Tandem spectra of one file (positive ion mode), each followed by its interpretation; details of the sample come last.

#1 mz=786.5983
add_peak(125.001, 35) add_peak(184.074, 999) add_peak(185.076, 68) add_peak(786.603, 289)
PC 36:2, C44H84NO8P, [M+H]+; phosphatidylcholine by its class-specific fragments. Observed at 614 s.

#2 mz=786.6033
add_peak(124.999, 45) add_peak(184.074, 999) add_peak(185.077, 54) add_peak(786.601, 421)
PC 36:2, C44H84NO8P, [M+H]+; phosphatidylcholine by its class-specific fragments. Observed at 615 s.

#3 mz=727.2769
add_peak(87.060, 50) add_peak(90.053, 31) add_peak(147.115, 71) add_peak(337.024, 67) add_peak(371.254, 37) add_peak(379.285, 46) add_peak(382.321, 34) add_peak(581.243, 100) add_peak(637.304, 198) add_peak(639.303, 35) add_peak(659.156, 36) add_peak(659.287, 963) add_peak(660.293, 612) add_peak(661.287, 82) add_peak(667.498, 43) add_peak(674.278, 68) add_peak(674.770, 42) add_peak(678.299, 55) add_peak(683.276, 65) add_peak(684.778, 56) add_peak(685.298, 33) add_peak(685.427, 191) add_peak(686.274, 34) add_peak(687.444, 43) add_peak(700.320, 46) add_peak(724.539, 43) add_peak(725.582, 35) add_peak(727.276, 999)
No annotation. Observed at 623 s.

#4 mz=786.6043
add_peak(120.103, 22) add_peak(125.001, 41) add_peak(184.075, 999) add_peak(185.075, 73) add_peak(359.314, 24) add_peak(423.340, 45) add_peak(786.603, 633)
Lipid: PC 36:2 (C44H84NO8P, [M+H]+). Sum composition; the individual chains are not resolved. Observed at 648 s.

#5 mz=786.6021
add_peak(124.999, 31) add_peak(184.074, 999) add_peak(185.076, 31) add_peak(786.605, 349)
phosphatidylcholine; PC 36:2; C44H84NO8P; [M+H]+. Observed at 648 s.

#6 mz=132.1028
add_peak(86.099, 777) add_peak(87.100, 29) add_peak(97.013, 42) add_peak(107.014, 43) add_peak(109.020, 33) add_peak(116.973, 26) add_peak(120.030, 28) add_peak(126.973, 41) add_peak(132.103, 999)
Unknown. Observed at 653 s.

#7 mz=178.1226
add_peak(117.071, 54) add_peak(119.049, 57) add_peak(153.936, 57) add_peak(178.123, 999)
The ion is C11H16NO+. Observed at 675 s.

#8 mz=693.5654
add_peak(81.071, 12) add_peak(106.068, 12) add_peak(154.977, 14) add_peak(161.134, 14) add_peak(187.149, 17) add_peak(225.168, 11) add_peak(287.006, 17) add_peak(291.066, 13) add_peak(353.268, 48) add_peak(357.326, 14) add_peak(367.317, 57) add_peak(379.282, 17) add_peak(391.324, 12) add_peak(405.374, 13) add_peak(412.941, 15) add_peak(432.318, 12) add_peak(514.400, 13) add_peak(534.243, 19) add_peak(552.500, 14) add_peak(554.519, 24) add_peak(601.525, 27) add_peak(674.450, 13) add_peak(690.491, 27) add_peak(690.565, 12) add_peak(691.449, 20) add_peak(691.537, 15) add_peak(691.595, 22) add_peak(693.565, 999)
Unknown. Observed at 677 s.

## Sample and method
Organism: Mus musculus
Acquired on: maXis
Preparation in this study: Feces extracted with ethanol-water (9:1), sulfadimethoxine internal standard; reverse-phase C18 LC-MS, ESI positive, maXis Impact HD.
Sample metadata: strain: C57Bl/6; method: reverse phase C18, ESI positive, maXis Impact HD; material: feces; time: 11 months; genotype: Cd8a knockout; health: SI, NASH, obese, CD8KO; treatment: high-fat diet; extract: ethanol-water (9:1); antibiotics: none
Dataset: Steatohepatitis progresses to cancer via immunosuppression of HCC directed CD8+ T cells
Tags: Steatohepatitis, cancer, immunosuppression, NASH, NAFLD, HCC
